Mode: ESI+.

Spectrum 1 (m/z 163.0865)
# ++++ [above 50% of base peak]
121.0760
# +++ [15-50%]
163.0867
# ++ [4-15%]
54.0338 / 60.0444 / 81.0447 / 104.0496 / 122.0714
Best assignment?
Ion formula C9H11N2O+; adduct and structure open. Confidence 1.00. Energy setting: 30.

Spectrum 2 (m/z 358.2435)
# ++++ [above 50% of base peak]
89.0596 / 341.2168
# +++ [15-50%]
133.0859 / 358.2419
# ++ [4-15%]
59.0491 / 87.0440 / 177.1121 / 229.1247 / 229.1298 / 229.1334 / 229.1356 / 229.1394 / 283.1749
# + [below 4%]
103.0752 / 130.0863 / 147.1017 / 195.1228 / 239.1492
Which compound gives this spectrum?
Likely formula C15H32O8 ([M+NH4]+, ion C15H36NO8+). Class: Organooxygen compounds. Confidence 0.95. Energy setting: 30.
Ranked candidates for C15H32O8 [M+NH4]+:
- COCCOCCOCCOCCOCCOCCOCCO: 0.45
- OCCCOCCOCCOCCOCCOCCOCCO: 0.25
- CC(O)COCCOCCOCCOCCOCCOCCO: 0.03
- other: 0.27

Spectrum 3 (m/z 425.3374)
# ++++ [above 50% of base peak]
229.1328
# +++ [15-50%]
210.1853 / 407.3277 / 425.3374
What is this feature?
Ion formula C24H45N2O4+; adduct and structure open. Confidence 0.94. Energy setting: 30.

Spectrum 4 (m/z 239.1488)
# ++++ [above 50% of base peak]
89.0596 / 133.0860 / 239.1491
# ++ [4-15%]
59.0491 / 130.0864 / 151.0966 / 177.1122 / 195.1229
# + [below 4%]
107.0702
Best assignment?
Ion formula C10H23O6+; adduct and structure open. Class: Organooxygen compounds. Confidence 1.00. Energy setting: 30.

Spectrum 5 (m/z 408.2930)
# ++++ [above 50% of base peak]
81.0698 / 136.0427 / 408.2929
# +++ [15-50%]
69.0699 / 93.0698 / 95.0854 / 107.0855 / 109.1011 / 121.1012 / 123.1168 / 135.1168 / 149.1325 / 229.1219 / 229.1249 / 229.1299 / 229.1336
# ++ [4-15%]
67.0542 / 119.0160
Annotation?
Peaks explained: 136.0427 C4H10NO2S+, 81.0698 C6H9+. Likely formula C24H41NO2S ([M+H]+, ion C24H42NO2S+). Class: Prenol lipids. Confidence 0.95. Energy setting: 30.
Ranked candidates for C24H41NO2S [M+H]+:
- COC(=O)C(N)CSCC=C(C)CCC=C(C)CCC=C(C)CCC=C(C)C: 0.37
- COC(=O)C(CS)NCC=C(C)CCC=C(C)CCC=C(C)CCC=C(C)C: 0.04
- COC(=O)C(N)CSC(C=C(C)CCC=C(C)C)CC=C(C)CCC=C(C)C: 0.03
- other: 0.56

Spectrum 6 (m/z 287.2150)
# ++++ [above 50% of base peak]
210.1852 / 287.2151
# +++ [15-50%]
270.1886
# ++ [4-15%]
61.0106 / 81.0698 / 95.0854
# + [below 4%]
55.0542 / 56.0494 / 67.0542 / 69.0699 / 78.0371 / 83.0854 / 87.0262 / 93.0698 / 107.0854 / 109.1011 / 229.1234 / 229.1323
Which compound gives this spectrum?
Ion formula C15H31N2OS+; adduct and structure open. Confidence 0.97. Energy setting: 30.

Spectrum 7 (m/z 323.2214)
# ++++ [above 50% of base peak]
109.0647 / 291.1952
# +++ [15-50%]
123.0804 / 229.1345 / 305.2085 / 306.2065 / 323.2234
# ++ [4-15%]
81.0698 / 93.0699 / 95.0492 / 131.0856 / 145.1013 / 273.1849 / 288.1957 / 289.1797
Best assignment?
Best ion formula, uncertain: C19H31O4+. Confidence 0.81. Energy setting: 30.

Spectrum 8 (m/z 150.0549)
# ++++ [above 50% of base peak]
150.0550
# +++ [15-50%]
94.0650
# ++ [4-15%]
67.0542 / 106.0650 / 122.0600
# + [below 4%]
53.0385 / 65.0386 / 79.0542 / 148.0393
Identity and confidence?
Assigned ions: 122.0600 C7H8NO+, 106.0650 C7H8N+, 94.0650 C6H8N+, 67.0542 C5H7+. Ion formula C8H8NO2+; adduct and structure open. Class: Pyridines and derivatives. Confidence 1.00. Energy setting: 30.

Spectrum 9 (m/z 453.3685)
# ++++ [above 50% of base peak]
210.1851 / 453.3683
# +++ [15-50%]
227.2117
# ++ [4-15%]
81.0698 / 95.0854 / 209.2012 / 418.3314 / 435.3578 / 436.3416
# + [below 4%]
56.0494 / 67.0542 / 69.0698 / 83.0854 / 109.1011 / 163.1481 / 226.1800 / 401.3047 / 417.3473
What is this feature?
Best ion formula, uncertain: C26H49N2O4+. Confidence 0.85. Energy setting: 30.

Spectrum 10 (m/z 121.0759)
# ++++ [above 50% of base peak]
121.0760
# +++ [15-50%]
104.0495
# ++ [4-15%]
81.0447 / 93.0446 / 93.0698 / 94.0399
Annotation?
Ion formula C7H9N2+; adduct and structure open. Class: Benzene and substituted derivatives. Confidence 1.00. Energy setting: 30.

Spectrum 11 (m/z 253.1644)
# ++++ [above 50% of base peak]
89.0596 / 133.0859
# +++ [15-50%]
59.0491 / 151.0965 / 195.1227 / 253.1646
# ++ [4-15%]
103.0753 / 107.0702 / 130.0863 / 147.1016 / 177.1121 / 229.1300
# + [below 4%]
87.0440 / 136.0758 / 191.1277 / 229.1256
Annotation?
Assigned ions: 133.0859 C6H13O3+, 89.0596 C4H9O2+. Ion formula C11H25O6+; adduct and structure open. Class: Organooxygen compounds. Confidence 1.00. Energy setting: 30.

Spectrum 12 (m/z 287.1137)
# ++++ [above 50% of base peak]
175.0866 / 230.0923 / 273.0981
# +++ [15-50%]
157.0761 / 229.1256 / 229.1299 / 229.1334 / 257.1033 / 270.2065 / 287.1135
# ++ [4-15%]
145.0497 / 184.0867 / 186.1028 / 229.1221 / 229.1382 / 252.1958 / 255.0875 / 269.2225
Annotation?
Main product ions: 273.0981 C13H13N4O3+, 257.1033 C13H13N4O2+, 255.0875 C13H11N4O2+, 230.0923 C12H12N3O2+, 175.0866 C10H11N2O+, 157.0761 C10H9N2+. Likely formula C14H14N4O3 ([M+H]+, ion C14H15N4O3+). Class: Pteridines and derivatives. Confidence 0.90. Energy setting: 30.
Ranked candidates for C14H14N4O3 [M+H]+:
- 10-(methoxymethyl)-7,8-dimethylbenzo[g]pteridine-2,4-dione, COCn1c2nc(=O)[nH]c(=O)c-2nc2cc(C)c(C)cc21: 0.31
- 10-(2-hydroxyethyl)-7,8-dimethylbenzo[g]pteridine-2,4-dione, Cc1cc2nc3c(=O)[nH]c(=O)nc-3n(CCO)c2cc1C: 0.08
- COCn1c(=O)nc(O)c2nc3cc(C)c(C)cc3nc21 (in silico): 0.04
- Cc1cc2c(cc1C)[n+]([O-])c1c(=O)n(C)c(=O)nc-1n2C: 0.03
- other: 0.54

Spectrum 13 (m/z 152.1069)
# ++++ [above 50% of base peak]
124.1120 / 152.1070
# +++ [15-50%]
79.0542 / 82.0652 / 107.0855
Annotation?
Ion formula C9H14NO+; adduct and structure open. Confidence 1.00. Energy setting: 30.

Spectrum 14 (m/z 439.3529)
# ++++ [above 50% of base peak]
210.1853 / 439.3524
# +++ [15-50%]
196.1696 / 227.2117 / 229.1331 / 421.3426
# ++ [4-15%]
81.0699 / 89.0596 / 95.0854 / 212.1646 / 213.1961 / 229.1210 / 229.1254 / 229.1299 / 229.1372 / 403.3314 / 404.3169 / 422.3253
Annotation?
Ion formula C25H47N2O4+; adduct and structure open. Confidence 0.97. Energy setting: 30.

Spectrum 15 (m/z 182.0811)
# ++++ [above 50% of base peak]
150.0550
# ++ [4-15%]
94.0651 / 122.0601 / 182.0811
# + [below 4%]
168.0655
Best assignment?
Assigned ions: 150.0550 C8H8NO2+, 94.0651 C6H8N+. Likely formula C9H11NO3 ([M+H]+, ion C9H12NO3+). Confidence 0.98. Energy setting: 30.
Ranked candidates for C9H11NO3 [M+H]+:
- 3-hydroxy-5-(methoxymethyl)-2-methylpyridine-4-carbaldehyde, COCc1cnc(C)c(O)c1C=O: 0.13
- 1-methoxy-6-methyl-1,3-dihydrofuro[3,4-c]pyridin-7-ol, COC1OCc2cnc(C)c(O)c21: 0.07
- other: 0.80

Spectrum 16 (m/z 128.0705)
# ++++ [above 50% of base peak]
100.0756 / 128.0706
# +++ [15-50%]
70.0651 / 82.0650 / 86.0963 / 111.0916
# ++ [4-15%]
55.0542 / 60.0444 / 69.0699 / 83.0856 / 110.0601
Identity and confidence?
Assigned ions: 100.0756 C5H10NO+, 70.0651 C4H8N+. Ion formula C6H10NO2+; adduct and structure open. May be an in-source fragment. Confidence 1.00. Energy setting: 30.

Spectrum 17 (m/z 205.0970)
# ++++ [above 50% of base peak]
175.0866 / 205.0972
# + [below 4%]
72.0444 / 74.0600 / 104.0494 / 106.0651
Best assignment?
Likely formula C11H12N2O2 ([M+H]+, ion C11H13N2O2+). Confidence 0.92. Energy setting: 30.

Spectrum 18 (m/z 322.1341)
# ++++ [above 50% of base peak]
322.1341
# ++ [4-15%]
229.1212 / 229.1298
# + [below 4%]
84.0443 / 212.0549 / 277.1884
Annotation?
Not annotated. Energy setting: 30.

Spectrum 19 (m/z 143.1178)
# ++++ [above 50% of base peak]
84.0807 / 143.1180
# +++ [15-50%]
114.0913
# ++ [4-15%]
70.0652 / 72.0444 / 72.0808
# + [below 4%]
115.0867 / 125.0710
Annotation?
Ion formula C7H15N2O+; adduct and structure open. Confidence 1.00. Energy setting: 30.

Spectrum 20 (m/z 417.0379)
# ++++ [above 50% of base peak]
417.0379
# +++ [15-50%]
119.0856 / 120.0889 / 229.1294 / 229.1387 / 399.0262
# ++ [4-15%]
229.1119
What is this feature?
Unassigned. Energy setting: 30.

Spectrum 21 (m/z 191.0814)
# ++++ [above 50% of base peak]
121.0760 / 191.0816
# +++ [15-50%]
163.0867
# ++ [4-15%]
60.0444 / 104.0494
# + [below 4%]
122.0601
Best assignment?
Likely formula C10H10N2O2 ([M+H]+, ion C10H11N2O2+). Confidence 0.92. Energy setting: 30.

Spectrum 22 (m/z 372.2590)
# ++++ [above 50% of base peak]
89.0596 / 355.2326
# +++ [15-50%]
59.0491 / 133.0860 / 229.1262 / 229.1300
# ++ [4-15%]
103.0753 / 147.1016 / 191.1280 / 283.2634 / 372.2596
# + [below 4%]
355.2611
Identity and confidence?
Likely formula C16H34O8 ([M+NH4]+, ion C16H38NO8+). Class: Organooxygen compounds. Confidence 0.93. Energy setting: 30.
Ranked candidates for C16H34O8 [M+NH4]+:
- COCCOCCOCCOCCOCCOCCOCCOC: 0.30
- CCOCCOCCOCCOCCOCCOCCOCCO: 0.04
- COCCCOCCOCCOCCOCCOCCOCCO (in silico): 0.03
- other: 0.63

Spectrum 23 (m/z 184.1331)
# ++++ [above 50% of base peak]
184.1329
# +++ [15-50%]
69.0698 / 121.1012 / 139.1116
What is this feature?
Ion formula C10H18NO2+; adduct and structure open. Confidence 1.00. Energy setting: 30.

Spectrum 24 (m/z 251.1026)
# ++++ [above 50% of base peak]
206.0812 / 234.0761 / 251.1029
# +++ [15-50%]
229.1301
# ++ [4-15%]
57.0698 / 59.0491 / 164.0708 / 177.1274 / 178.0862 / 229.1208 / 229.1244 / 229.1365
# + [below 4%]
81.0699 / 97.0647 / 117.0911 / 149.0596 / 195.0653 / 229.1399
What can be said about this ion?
Likely formula C12H14N2O4 ([M+H]+, ion C12H15N2O4+). Confidence 0.87. Energy setting: 30.
Ranked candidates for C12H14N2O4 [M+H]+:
- COC(=O)C(N)c1ccc2c(c1)N(C)C(=O)CO2: 0.12
- other: 0.88

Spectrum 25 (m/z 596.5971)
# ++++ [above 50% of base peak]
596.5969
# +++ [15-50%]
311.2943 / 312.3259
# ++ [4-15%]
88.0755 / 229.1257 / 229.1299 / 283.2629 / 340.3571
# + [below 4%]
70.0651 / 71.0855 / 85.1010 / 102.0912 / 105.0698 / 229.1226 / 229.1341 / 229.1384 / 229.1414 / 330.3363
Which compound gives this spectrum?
Assigned ions: 312.3259 C20H42NO+, 311.2943 C20H39O2+, 283.2629 C18H35O2+. Ion formula C38H78NO3+; adduct and structure open. Class: Fatty Acyls. Confidence 1.00. Energy setting: 30.

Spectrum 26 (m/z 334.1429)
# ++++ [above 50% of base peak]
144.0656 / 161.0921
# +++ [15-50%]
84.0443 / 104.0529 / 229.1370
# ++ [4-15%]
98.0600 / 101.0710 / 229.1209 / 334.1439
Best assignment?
Likely formula C13H23N3O5S ([M+H]+, ion C13H24N3O5S+). Class: Carboxylic acids and derivatives. Confidence 0.95. Energy setting: 30.
Ranked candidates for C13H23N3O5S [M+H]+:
- COC(=O)C(CCC(N)=O)NC(=O)C(CCSC)NC(C)=O (in silico): 0.22
- other: 0.78

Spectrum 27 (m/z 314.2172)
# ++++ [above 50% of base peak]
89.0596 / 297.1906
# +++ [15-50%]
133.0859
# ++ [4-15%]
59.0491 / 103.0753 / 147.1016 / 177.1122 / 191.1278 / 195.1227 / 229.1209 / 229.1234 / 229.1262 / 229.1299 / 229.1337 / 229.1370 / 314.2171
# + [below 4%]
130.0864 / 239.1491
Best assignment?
Likely formula C13H28O7 ([M+NH4]+, ion C13H32NO7+). Class: Organooxygen compounds. Confidence 0.96. Energy setting: 30.
Ranked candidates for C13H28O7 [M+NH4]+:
- hexaethylene glycol monomethyl ether, COCCOCCOCCOCCOCCOCCO: 0.30
- OCCCOCCOCCOCCOCCOCCO: 0.25
- CC(O)COCCOCCOCCOCCOCCO: 0.07
- other: 0.38

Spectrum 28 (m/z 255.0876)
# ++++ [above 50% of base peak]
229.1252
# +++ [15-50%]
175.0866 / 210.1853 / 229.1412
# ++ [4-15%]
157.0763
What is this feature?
Unassigned. Energy setting: 30.

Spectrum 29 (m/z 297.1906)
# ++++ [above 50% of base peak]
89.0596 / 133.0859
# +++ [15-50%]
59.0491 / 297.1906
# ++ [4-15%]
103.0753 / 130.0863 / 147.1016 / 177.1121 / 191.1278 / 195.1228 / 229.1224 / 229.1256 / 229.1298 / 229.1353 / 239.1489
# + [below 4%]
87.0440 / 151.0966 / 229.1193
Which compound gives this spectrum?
Fragments: 195.1228 C8H19O5+, 177.1121 C8H17O4+, 147.1016 C7H15O3+, 133.0859 C6H13O3+, 89.0596 C4H9O2+, 59.0491 C3H7O+. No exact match. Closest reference: Tetraethyleneglycol monobutyl ether, CCCCOCCOCCOCCOCCO ([M+H]+ 251.1853), shifted by +46.0055 (+CH2O2). (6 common, 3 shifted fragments) Likely C13H28O7, observed as [M+H]+. The link is tentative. Co-elutes with scan 27, which gives this ion as a fragment: possibly formed in the source. Energy setting: 30.
